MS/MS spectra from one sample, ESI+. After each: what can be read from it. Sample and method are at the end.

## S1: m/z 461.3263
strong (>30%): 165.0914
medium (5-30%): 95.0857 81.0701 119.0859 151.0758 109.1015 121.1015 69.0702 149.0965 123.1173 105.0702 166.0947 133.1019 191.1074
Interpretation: Composition C28H45O5+; not identified further. Class: Prenol lipids. Retention 307 s.
Peak formulas, by exact mass: 191.1074 C12H15O2+ | 165.0914 C10H13O2+ | 151.0758 C9H11O2+ | 149.0965 C10H13O+ | 133.1019 C10H13+ | 123.1173 C9H15+ | 121.1015 C9H13+ | 119.0859 C9H11+ | 109.1015 C8H13+ | 105.0702 C8H9+ | 95.0857 C7H11+ | 81.0701 C6H9+ | 69.0702 C5H9+

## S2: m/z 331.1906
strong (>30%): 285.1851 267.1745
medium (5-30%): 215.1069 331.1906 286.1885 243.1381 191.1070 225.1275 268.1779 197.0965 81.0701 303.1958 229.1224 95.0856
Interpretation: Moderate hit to carnosol, CC(C)c1cc2c(c(O)c1O)C13CCCC(C)(C)C1CC2OC3=O; C20H26O4 as [M+H]+. The formula is firmer than the structure. Compound class: Prenol lipids. Retention 306 s.
Peak formulas, by exact mass: 331.1906 C20H27O4+ (precursor) | 303.1958 C19H27O3+ | 285.1851 C19H25O2+ | 267.1745 C19H23O+ | 243.1381 C16H19O2+ | 229.1224 C15H17O2+ | 225.1275 C16H17O+ | 215.1069 C14H15O2+ | 197.0965 C14H13O+ | 191.1070 C12H15O2+

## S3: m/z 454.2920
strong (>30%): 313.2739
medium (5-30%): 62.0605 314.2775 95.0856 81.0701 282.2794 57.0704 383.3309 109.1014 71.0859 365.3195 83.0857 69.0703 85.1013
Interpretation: [M+H]+ of LPE 16:0, C21H44NO7P (rule-based lipid annotation). Branching and the place of the chain on the backbone are not determined. Retention 313 s.
Peak formulas, by exact mass: 313.2739 C19H37O3+ | 282.2794 C18H36NO+ | 109.1014 C8H13+ | 95.0856 C7H11+ | 85.1013 C6H13+ | 83.0857 C6H11+ | 81.0701 C6H9+ | 71.0859 C5H11+ | 69.0703 C5H9+ | 62.0605 C2H8NO+ | 57.0704 C4H9+

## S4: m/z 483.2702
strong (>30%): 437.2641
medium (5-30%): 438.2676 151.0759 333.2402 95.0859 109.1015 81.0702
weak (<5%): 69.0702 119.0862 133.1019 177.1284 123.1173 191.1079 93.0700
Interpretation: C24H39N2O8+ fits the precursor and fragments; [M+H]+ of C24H38N2O8. Structure not assigned. Retention 304 s.
Peak formulas, by exact mass: 437.2641 C23H37N2O6+ | 333.2402 C16H33N2O5+ | 151.0759 C9H11O2+ | 119.0862 C9H11+ | 109.1015 C8H13+ | 95.0859 C7H11+ | 81.0702 C6H9+ | 69.0702 C5H9+

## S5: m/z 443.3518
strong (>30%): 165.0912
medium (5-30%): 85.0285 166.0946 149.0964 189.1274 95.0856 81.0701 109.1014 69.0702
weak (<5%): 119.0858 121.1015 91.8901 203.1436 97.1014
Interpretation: Composition C29H47O3+; not identified further. Class: Prenol lipids. Retention 315 s.
Candidates, with the chance of each: 8% CC(=CCCC(C)(O)C=Cc1c(C)c(O)c(C)c(C)c1O)CCC=C(C)CCCC(C)C as [M+H]+ | 4% 13'-carboxy-alpha-tocopherol, Cc1c(C)c2c(c(C)c1O)CCC(C)(CCCC(C)CCCC(C)CCCC(C)C(=O)O)O2 as [M+H-H2O]+ | 88% none of these
Peak formulas, by exact mass: 189.1274 C13H17O+ | 165.0912 C10H13O2+ | 149.0964 C10H13O+ | 119.0858 C9H11+ | 109.1014 C8H13+ | 95.0856 C7H11+ | 85.0285 C4H5O2+ | 81.0701 C6H9+ | 69.0702 C5H9+

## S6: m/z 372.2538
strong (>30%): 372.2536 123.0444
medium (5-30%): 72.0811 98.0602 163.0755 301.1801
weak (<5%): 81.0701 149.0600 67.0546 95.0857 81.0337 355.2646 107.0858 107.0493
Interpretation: C23H34NO3+; most likely C23H33NO3 as [M+H]+. No structure assigned. Class: Phenols. Retention 313 s.
Candidates for C23H33NO3 [M+H]+, with the chance of each: 17% O=C(C=CC=CCCCCCCCCc1ccc(O)c(O)c1)N1CCCC1 (in silico) | 83% none of these
Peak formulas, by exact mass: 372.2536 C23H34NO3+ (precursor) | 301.1801 C19H25O3+ | 163.0755 C10H11O2+ | 149.0600 C9H9O2+ | 123.0444 C7H7O2+ | 107.0858 C8H11+ | 107.0493 C7H7O+ | 98.0602 C5H8NO+ | 95.0857 C7H11+ | 81.0701 C6H9+ | 81.0337 C5H5O+ | 72.0811 C4H10N+ | 67.0546 C5H7+

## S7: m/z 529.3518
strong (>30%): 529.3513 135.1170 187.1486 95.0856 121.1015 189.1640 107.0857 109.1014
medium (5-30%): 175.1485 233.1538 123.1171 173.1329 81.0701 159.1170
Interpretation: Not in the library, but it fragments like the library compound (COC(=O)C1(C)CCC2(C)CCC3(C)C(=C2C1)CC(=O)C1C2(C)CCC(O)C(C)(C)C2CCC13C) offset by +43.9898 = +CO2. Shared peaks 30, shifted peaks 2. Formula C32H48O6, [M+H]+. The scaffold is a hypothesis. Retention 305 s.
Peak formulas, by exact mass: 529.3513 C32H49O6+ (precursor) | 233.1538 C15H21O2+ | 189.1640 C14H21+ | 187.1486 C14H19+ | 175.1485 C13H19+ | 173.1329 C13H17+ | 159.1170 C12H15+ | 135.1170 C10H15+ | 123.1171 C9H15+ | 121.1015 C9H13+ | 109.1014 C8H13+ | 107.0857 C8H11+ | 95.0856 C7H11+ | 81.0701 C6H9+

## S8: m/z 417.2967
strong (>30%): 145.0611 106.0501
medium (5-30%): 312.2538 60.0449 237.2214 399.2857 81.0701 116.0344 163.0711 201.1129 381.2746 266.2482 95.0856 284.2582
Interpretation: C21H41N2O6+; most likely C21H40N2O6 as [M+H]+. No structure assigned. Class: Carboxylic acids and derivatives. Retention 309 s.
Candidates for C21H40N2O6 [M+H]+, with the chance of each: 15% CCCCCCCCCCCCCC(O)CC(=O)NCC(=O)NC(CO)C(=O)O (in silico) | 6% CC(C)CCCCCCCCCCC(O)CC(=O)NCC(=O)NC(CO)C(=O)O (in silico) | 79% none of these
Peak formulas, by exact mass: 399.2857 C21H39N2O5+ | 381.2746 C21H37N2O4+ | 312.2538 C18H34NO3+ | 284.2582 C17H34NO2+ | 266.2482 C17H32NO+ | 237.2214 C16H29O+ | 201.1129 C10H17O4+ | 163.0711 C5H11N2O4+ | 145.0611 C5H9N2O3+ | 116.0344 C4H6NO3+ | 106.0501 C3H8NO3+ | 95.0856 C7H11+ | 81.0701 C6H9+ | 60.0449 C2H6NO+

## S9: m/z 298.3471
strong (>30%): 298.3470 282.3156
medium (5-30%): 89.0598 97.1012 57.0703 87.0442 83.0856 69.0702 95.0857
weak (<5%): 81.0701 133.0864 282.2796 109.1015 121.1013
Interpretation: Composition C20H44N+; not identified further. Class: Organonitrogen compounds. Retention 316 s.
Peak formulas, by exact mass: 298.3470 C20H44N+ (precursor) | 282.3156 C19H40N+ | 97.1012 C7H13+ | 83.0856 C6H11+ | 69.0702 C5H9+ | 57.0703 C4H9+

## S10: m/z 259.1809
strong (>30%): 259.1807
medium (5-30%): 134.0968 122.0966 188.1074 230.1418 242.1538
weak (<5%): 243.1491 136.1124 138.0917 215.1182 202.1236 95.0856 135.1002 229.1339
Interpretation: Composition C16H23N2O+; not identified further. Retention 305 s.
Peak formulas, by exact mass: 259.1807 C16H23N2O+ (precursor) | 243.1491 C15H19N2O+ | 242.1538 C16H20NO+ | 230.1418 C14H18N2O+• | 229.1339 C14H17N2O+ | 215.1182 C13H15N2O+ | 202.1236 C13H16NO+ | 188.1074 C12H14NO+ | 138.0917 C8H12NO+ | 136.1124 C9H14N+ | 134.0968 C9H12N+ | 122.0966 C8H12N+ | 95.0856 C7H11+

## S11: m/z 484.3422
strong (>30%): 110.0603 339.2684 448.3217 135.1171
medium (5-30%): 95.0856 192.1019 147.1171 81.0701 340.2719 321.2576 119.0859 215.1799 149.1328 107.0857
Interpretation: C30H46NO4+; most likely C30H45NO4 as [M+H]+. No structure assigned. Class: Steroids and steroid derivatives. Retention 314 s.
Candidates for C30H45NO4 [M+H]+, with the chance of each: 13% CC(CCC(=O)Nc1ccccc1O)C1CCC2C3CCC4CC(O)CCC4(C)C3CC(O)C12C (in silico) | 87% none of these
Peak formulas, by exact mass: 448.3217 C30H42NO2+ | 339.2684 C24H35O+ | 321.2576 C24H33+ | 215.1799 C16H23+ | 192.1019 C11H14NO2+ | 149.1328 C11H17+ | 147.1171 C11H15+ | 135.1171 C10H15+ | 119.0859 C9H11+ | 110.0603 C6H8NO+ | 107.0857 C8H11+ | 95.0856 C7H11+ | 81.0701 C6H9+

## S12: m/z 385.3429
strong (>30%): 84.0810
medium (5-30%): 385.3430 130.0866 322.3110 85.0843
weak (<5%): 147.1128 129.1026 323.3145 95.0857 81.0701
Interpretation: C22H45N2O3+; most likely C22H44N2O3 as [M+H]+. No structure assigned. Class: Carboxylic acids and derivatives. Retention 304 s.
Candidates for C22H44N2O3 [M+H]+, with the chance of each: 18% 2-amino-6-(hexadecanoylamino)hexanoic acid, CCCCCCCCCCCCCCCC(=O)NCCCCC(N)C(=O)O | 12% Lys-C16:0, CCCCCCCCCCCCCCCC(=O)NC(CCCCN)C(=O)O | 70% none of these
Peak formulas, by exact mass: 385.3430 C22H45N2O3+ (precursor) | 322.3110 C21H40NO+ | 147.1128 C6H15N2O2+ | 130.0866 C6H12NO2+ | 84.0810 C5H10N+

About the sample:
Species: Homo sapiens
MS platform: Q Exactive
Preparation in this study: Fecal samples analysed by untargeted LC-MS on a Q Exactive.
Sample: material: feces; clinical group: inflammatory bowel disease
Title: IBD Stool Samples Metabolomics
